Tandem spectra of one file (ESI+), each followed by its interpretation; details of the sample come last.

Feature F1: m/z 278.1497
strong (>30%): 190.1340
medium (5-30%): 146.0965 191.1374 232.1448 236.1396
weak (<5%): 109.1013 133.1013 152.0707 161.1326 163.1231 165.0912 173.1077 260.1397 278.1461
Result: Likely formula C14H19N3O3 ([M+H]+, ion C14H20N3O3+). Likely class: Carboxylic acids and derivatives. (p = 0.85). RT 188 s.
Peak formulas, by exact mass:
236.1396 C12H18N3O2+
232.1448 C13H18N3O+
190.1340 C11H16N3+
173.1077 C11H13N2+
146.0965 C10H12N+

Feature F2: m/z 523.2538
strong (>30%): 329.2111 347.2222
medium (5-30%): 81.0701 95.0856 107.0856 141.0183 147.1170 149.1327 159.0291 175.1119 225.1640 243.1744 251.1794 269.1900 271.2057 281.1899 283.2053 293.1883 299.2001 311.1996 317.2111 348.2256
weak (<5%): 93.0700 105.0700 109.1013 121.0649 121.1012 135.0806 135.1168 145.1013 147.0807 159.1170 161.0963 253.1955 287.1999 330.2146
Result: Likely formula C27H38O10 ([M+H]+, ion C27H39O10+). Likely class: Steroids and steroid derivatives. (p = 0.91). RT 189 s.
Peak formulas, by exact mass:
347.2222 C21H31O4+
329.2111 C21H29O3+
317.2111 C20H29O3+
311.1996 C21H27O2+
299.2001 C20H27O2+
287.1999 C19H27O2+
283.2053 C20H27O+
281.1899 C20H25O+
271.2057 C19H27O+
269.1900 C19H25O+
253.1955 C19H25+
251.1794 C19H23+
243.1744 C17H23O+
225.1640 C17H21+
175.1119 C12H15O+
161.0963 C11H13O+
159.1170 C12H15+
159.0291 C6H7O5+
149.1327 C11H17+
147.1170 C11H15+
147.0807 C10H11O+
141.0183 C6H5O4+
135.1168 C10H15+
135.0806 C9H11O+
121.1012 C9H13+
121.0649 C8H9O+
109.1013 C8H13+
107.0856 C8H11+
95.0856 C7H11+
93.0700 C7H9+
81.0701 C6H9+

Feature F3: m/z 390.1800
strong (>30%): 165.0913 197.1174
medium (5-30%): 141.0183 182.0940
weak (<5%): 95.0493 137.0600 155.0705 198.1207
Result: Unassigned. RT 189 s.

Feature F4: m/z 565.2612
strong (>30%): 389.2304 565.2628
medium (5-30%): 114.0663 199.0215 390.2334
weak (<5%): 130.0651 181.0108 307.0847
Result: Likely formula C27H42O11 ([M+Na]+, ion C27H42NaO11+). Likely class: Steroids and steroid derivatives. (p = 0.97). RT 191 s.
Peak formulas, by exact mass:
565.2628 C27H42NaO11+ (precursor)
389.2304 C21H34NaO5+
199.0215 C6H8NaO6+
Chance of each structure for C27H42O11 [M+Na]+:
0.21 Cortolone-3-glucuronide, CC12CC(OC3OC(C(=O)O)C(O)C(O)C3O)CCC1CCC1C2C(=O)CC2(C)C1CCC2(O)C(O)CO
0.11 CC12CCC(O)CC1CCC1C2C(O)CC2(C)C1CCC2(O)C(=O)COC1OC(C(=O)O)C(O)C(O)C1O
0.08 CC12CCC(OC3OC(C(=O)O)C(O)C(O)C3O)CC1CCC1C2C(O)CC2(C)C1CCC2(O)C(=O)CO
0.05 CC12CC(=O)C(OC3OC(C(=O)O)C(O)C(O)C3O)CC1CCC1C2C(O)CC2(C)C1CCC2(O)CCO
0.55 none of these

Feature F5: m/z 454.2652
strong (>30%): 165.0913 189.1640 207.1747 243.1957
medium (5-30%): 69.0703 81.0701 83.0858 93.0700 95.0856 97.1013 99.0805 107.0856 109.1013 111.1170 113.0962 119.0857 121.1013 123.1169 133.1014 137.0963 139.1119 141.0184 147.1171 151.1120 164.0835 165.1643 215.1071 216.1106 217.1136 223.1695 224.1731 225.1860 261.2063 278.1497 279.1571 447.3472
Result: Likely formula C20H36O10 ([M+NH4]+, ion C20H40NO10+). Likely class: Fatty Acyls. (p = 0.94). RT 192 s.
Peak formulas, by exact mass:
261.2063 C14H29O4+
243.1957 C14H27O3+
225.1860 C14H25O2+
223.1695 C14H23O2+
215.1071 C14H15O2+
207.1747 C14H23O+
189.1640 C14H21+
165.1643 C12H21+
165.0913 C10H13O2+
151.1120 C10H15O+
147.1171 C11H15+
141.0184 C6H5O4+
139.1119 C9H15O+
137.0963 C9H13O+
133.1014 C10H13+
123.1169 C9H15+
121.1013 C9H13+
119.0857 C9H11+
113.0962 C7H13O+
111.1170 C8H15+
109.1013 C8H13+
107.0856 C8H11+
99.0805 C6H11O+
97.1013 C7H13+
95.0856 C7H11+
93.0700 C7H9+
83.0858 C6H11+
81.0701 C6H9+
69.0703 C5H9+

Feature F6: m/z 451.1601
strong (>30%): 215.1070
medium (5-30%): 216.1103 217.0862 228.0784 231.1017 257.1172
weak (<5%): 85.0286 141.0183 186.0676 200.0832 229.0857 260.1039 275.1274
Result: Likely formula C22H26O10 ([M+H]+, ion C22H27O10+). Likely class: Organooxygen compounds. (p = 0.94). RT 192 s.
Peak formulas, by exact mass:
257.1172 C16H17O3+
231.1017 C14H15O3+
217.0862 C13H13O3+
215.1070 C14H15O2+

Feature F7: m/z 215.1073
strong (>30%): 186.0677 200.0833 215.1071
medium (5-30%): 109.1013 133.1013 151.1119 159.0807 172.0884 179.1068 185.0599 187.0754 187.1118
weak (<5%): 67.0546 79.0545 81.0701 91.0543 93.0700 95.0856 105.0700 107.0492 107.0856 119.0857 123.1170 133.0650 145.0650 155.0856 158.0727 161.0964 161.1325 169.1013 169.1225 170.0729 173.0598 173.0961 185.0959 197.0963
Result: Tentative composition C14H15O2+. (p = 0.90). RT 192 s.
Peak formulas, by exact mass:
215.1071 C14H15O2+ (precursor)
200.0833 C13H12O2+•
197.0963 C14H13O+
187.1118 C13H15O+
187.0754 C12H11O2+
186.0677 C12H10O2+•
185.0959 C13H13O+
185.0599 C12H9O2+
173.0961 C12H13O+
173.0598 C11H9O2+
172.0884 C12H12O+•
169.1013 C13H13+
161.0964 C11H13O+
159.0807 C11H11O+
158.0727 C11H10O+•
155.0856 C12H11+
145.0650 C10H9O+
133.1013 C10H13+
133.0650 C9H9O+
119.0857 C9H11+
107.0856 C8H11+
107.0492 C7H7O+
105.0700 C8H9+
95.0856 C7H11+
93.0700 C7H9+
91.0543 C7H7+
81.0701 C6H9+
79.0545 C6H7+
67.0546 C5H7+

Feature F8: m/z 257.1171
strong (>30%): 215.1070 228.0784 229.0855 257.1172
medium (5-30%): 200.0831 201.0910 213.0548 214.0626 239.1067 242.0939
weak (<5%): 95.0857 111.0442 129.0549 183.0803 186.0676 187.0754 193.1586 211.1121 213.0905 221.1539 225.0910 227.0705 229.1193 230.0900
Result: Composition C16H17O3+; not identified further. (p = 0.99). RT 192 s.
Peak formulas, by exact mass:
257.1172 C16H17O3+ (precursor)
242.0939 C15H14O3+•
239.1067 C16H15O2+
229.0855 C14H13O3+
228.0784 C14H12O3+•
215.1070 C14H15O2+
213.0548 C13H9O3+
211.1121 C15H15O+
201.0910 C13H13O2+

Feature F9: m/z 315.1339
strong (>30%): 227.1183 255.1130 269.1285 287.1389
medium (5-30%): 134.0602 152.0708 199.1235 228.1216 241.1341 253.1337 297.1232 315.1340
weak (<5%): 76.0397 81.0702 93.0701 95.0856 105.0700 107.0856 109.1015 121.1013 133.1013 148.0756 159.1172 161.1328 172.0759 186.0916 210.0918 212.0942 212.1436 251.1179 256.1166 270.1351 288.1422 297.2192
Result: Likely formula C17H18N2O4 ([M+H]+, ion C17H19N2O4+). Likely class: Tetrapyrroles and derivatives. (p = 0.80). RT 193 s.
Peak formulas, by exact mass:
315.1340 C17H19N2O4+ (precursor)
297.1232 C17H17N2O3+
287.1389 C16H19N2O3+
269.1285 C16H17N2O2+
255.1130 C15H15N2O2+
253.1337 C16H17N2O+
241.1341 C15H17N2O+
227.1183 C14H15N2O+
199.1235 C13H15N2+
152.0708 C8H10NO2+
134.0602 C8H8NO+
Chance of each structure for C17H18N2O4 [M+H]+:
0.27 C=CC1=C(C)C(=O)NC1=Cc1[nH]c(C=O)c(CCC(=O)O)c1C
0.06 C=CC1=C(C)C(=Cc2[nH]c(C=O)c(CCC(=O)O)c2C)NC1=O
0.67 none of these

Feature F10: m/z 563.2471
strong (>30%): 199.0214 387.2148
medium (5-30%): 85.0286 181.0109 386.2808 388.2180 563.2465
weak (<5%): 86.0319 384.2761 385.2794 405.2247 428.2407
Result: Likely formula C27H40O11 ([M+Na]+, ion C27H40NaO11+). (p = 0.97). RT 194 s.
Peak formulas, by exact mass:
563.2465 C27H40NaO11+ (precursor)
387.2148 C21H32NaO5+
199.0214 C6H8NaO6+
181.0109 C6H6NaO5+
85.0286 C4H5O2+
Chance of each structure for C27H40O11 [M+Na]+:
0.16 Tetrahydroaldosterone-3-glucuronide, CC12CCC(OC3OC(C(=O)O)C(O)C(O)C3O)CC1CCC1C2C2CC3(C(O)O2)C(C(=O)CO)CCC13
0.12 CC12CCC(O)CC1CCC1C2C(=O)CC2(C)C1CCC2(O)C(=O)COC1OC(C(=O)O)C(O)C(O)C1O
0.72 none of these

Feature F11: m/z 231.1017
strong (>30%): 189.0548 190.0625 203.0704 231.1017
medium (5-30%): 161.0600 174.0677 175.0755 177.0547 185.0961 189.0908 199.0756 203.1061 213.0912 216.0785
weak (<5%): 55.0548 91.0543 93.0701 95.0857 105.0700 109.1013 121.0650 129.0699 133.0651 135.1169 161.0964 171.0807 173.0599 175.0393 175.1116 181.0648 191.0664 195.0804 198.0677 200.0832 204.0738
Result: Composition C14H15O3+; not identified further. (p = 0.99). RT 197 s.
Peak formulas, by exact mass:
231.1017 C14H15O3+ (precursor)
216.0785 C13H12O3+•
213.0912 C14H13O2+
203.1061 C13H15O2+
203.0704 C12H11O3+
199.0756 C13H11O2+
190.0625 C11H10O3+•
189.0908 C12H13O2+
189.0548 C11H9O3+
185.0961 C13H13O+
177.0547 C10H9O3+
175.1116 C12H15O+
175.0755 C11H11O2+
175.0393 C10H7O3+
161.0964 C11H13O+
161.0600 C10H9O2+
121.0650 C8H9O+

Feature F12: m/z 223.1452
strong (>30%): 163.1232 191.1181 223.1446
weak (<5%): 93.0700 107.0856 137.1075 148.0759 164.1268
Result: Composition C12H19N2O2+; not identified further. (p = 0.99). RT 199 s.
Peak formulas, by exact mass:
223.1446 C12H19N2O2+ (precursor)
191.1181 C11H15N2O+
163.1232 C10H15N2+
137.1075 C8H13N2+

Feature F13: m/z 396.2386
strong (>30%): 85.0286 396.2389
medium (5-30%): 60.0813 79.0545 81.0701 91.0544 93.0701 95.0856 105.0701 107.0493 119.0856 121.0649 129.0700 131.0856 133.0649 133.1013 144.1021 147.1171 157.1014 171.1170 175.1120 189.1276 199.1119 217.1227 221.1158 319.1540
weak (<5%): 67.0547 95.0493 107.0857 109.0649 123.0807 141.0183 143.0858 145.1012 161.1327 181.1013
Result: Lipid: CAR 14:4;O2 (C21H33NO6, [M+H]+). The places of the oxygens and of any double bond are not determined. RT 199 s.
Peak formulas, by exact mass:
396.2389 C21H34NO6+ (precursor)
319.1540 C18H23O5+
217.1227 C14H17O2+
199.1119 C14H15O+
189.1276 C13H17O+
181.1013 C14H13+
175.1120 C12H15O+
171.1170 C13H15+
161.1327 C12H17+
157.1014 C12H13+
147.1171 C11H15+
145.1012 C11H13+
144.1021 C7H14NO2+
141.0183 C6H5O4+
133.1013 C10H13+
133.0649 C9H9O+
131.0856 C10H11+
129.0700 C10H9+
123.0807 C8H11O+
121.0649 C8H9O+
119.0856 C9H11+
109.0649 C7H9O+
107.0857 C8H11+
107.0493 C7H7O+
105.0701 C8H9+
95.0856 C7H11+
95.0493 C6H7O+
93.0701 C7H9+
91.0544 C7H7+
85.0286 C4H5O2+
81.0701 C6H9+
79.0545 C6H7+
67.0547 C5H7+
60.0813 C3H10N+

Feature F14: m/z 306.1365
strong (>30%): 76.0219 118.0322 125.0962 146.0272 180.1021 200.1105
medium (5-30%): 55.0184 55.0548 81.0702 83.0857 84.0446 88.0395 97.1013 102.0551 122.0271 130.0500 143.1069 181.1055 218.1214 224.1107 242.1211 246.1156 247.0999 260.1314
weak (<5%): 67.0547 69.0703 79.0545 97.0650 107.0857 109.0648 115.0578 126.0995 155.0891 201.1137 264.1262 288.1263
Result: Likely formula C13H23NO5S ([M+H]+, ion C13H24NO5S+). Likely class: Carboxylic acids and derivatives. (p = 0.97). RT 199 s.
Peak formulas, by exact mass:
264.1262 C11H22NO4S+
260.1314 C12H22NO3S+
247.0999 C11H19O4S+
246.1156 C11H20NO3S+
242.1211 C12H20NO2S+
224.1107 C12H18NOS+
218.1214 C10H20NO2S+
200.1105 C10H18NOS+
180.1021 C10H14NO2+
146.0272 C5H8NO2S+
143.1069 C8H15O2+
130.0500 C5H8NO3+
125.0962 C8H13O+
122.0271 C3H8NO2S+
118.0322 C4H8NOS+
115.0578 C6H11S+
107.0857 C8H11+
102.0551 C4H8NO2+
97.1013 C7H13+
88.0395 C3H6NO2+
84.0446 C4H6NO+
83.0857 C6H11+
81.0702 C6H9+
76.0219 C2H6NS+
69.0703 C5H9+
55.0548 C4H7+
55.0184 C3H3O+

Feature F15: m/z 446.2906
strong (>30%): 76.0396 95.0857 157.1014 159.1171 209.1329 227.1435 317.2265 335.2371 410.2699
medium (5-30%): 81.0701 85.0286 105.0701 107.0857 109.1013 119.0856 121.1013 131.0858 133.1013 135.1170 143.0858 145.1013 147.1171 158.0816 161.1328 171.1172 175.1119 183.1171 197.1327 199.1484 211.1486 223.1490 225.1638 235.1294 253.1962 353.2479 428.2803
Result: Level 3: related to the [M+H-H2O]+ ion of glycohyocholic acid, CC(CCC(=O)NCC(=O)O)C1CCC2C3C(O)C(O)C4CC(O)CCC4(C)C3CCC12C, with -H2 (-2.0157 Da). That gives C26H40NO5+. Treat the relationship as a lead only. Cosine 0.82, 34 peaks. RT 201 s.
Peak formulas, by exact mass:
428.2803 C26H38NO4+
410.2699 C26H36NO3+
353.2479 C24H33O2+
335.2371 C24H31O+
317.2265 C24H29+
227.1435 C16H19O+
225.1638 C17H21+
223.1490 C17H19+
211.1486 C16H19+
209.1329 C16H17+
199.1484 C15H19+
197.1327 C15H17+
183.1171 C14H15+
175.1119 C12H15O+
171.1172 C13H15+
161.1328 C12H17+
159.1171 C12H15+
158.0816 C7H12NO3+
157.1014 C12H13+
147.1171 C11H15+
145.1013 C11H13+
143.0858 C11H11+
135.1170 C10H15+
133.1013 C10H13+
131.0858 C10H11+
121.1013 C9H13+
119.0856 C9H11+
109.1013 C8H13+
107.0857 C8H11+
105.0701 C8H9+
95.0857 C7H11+
81.0701 C6H9+
76.0396 C2H6NO2+

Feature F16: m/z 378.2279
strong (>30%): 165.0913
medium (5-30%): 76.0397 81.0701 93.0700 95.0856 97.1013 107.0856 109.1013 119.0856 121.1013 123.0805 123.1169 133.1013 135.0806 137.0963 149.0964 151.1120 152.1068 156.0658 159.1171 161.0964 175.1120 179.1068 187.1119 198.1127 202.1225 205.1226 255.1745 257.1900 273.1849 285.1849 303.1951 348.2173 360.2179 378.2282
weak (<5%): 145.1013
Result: Likely formula C21H31NO5 ([M+H]+, ion C21H32NO5+). Likely class: Carboxylic acids and derivatives. (p = 0.83). RT 204 s.
Peak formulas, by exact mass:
378.2282 C21H32NO5+ (precursor)
360.2179 C21H30NO4+
348.2173 C20H30NO4+
303.1951 C19H27O3+
285.1849 C19H25O2+
273.1849 C18H25O2+
257.1900 C18H25O+
255.1745 C18H23O+
205.1226 C13H17O2+
202.1225 C13H16NO+
198.1127 C10H16NO3+
187.1119 C13H15O+
179.1068 C11H15O2+
175.1120 C12H15O+
165.0913 C10H13O2+
161.0964 C11H13O+
159.1171 C12H15+
156.0658 C7H10NO3+
152.1068 C9H14NO+
151.1120 C10H15O+
149.0964 C10H13O+
145.1013 C11H13+
137.0963 C9H13O+
135.0806 C9H11O+
133.1013 C10H13+
123.1169 C9H15+
123.0805 C8H11O+
121.1013 C9H13+
119.0856 C9H11+
109.1013 C8H13+
107.0856 C8H11+
97.1013 C7H13+
95.0856 C7H11+
93.0700 C7H9+
81.0701 C6H9+
76.0397 C2H6NO2+
Chance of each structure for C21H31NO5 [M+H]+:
0.13 Cc1c(C)c2c(c(C)c1O)CCC(C)(CCCC(C)C(=O)NCC(=O)O)O2 (in silico)
0.87 none of these

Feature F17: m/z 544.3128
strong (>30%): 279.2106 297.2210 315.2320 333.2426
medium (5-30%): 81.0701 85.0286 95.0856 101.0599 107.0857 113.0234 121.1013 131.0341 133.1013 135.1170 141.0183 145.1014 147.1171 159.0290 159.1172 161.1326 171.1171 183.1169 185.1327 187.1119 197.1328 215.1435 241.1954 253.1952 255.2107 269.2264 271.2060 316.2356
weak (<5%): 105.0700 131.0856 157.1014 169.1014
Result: Likely formula C27H42O10 ([M+NH4]+, ion C27H46NO10+). (p = 0.94). RT 204 s.
Peak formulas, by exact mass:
333.2426 C21H33O3+
315.2320 C21H31O2+
297.2210 C21H29O+
279.2106 C21H27+
271.2060 C19H27O+
269.2264 C20H29+
255.2107 C19H27+
253.1952 C19H25+
241.1954 C18H25+
215.1435 C15H19O+
197.1328 C15H17+
187.1119 C13H15O+
185.1327 C14H17+
183.1169 C14H15+
171.1171 C13H15+
169.1014 C13H13+
161.1326 C12H17+
159.1172 C12H15+
159.0290 C6H7O5+
157.1014 C12H13+
147.1171 C11H15+
145.1014 C11H13+
141.0183 C6H5O4+
135.1170 C10H15+
133.1013 C10H13+
131.0856 C10H11+
131.0341 C5H7O4+
121.1013 C9H13+
113.0234 C5H5O3+
107.0857 C8H11+
105.0700 C8H9+
101.0599 C5H9O2+
95.0856 C7H11+
85.0286 C4H5O2+
81.0701 C6H9+

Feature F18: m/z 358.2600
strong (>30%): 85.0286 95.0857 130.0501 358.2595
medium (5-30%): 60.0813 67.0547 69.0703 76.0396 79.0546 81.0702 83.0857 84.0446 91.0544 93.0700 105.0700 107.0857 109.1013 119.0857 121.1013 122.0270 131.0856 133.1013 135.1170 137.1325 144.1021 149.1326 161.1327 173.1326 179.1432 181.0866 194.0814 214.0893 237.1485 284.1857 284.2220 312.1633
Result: CAR 12:1;O, C19H35NO5, [M+H]+; acylcarnitine by its class-specific fragments. RT 206 s.
Peak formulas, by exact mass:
358.2595 C19H36NO5+ (precursor)
284.2220 C16H30NO3+
284.1857 C15H26NO4+
194.0814 C10H12NO3+
181.0866 C10H13O3+
179.1432 C12H19O+
173.1326 C13H17+
161.1327 C12H17+
149.1326 C11H17+
144.1021 C7H14NO2+
137.1325 C10H17+
135.1170 C10H15+
133.1013 C10H13+
131.0856 C10H11+
130.0501 C5H8NO3+
121.1013 C9H13+
119.0857 C9H11+
109.1013 C8H13+
107.0857 C8H11+
105.0700 C8H9+
95.0857 C7H11+
93.0700 C7H9+
91.0544 C7H7+
85.0286 C4H5O2+
84.0446 C4H6NO+
83.0857 C6H11+
81.0702 C6H9+
79.0546 C6H7+
76.0396 C2H6NO2+
69.0703 C5H9+
67.0547 C5H7+
60.0813 C3H10N+

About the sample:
Source: Homo sapiens
Instrument: Q Exactive
Method: C18 positive ESI, Q Exactive
Material: urine
Clinical group: healthy
Extract: methanol
Dataset: Amerindians UrbanizationGradient
Accession: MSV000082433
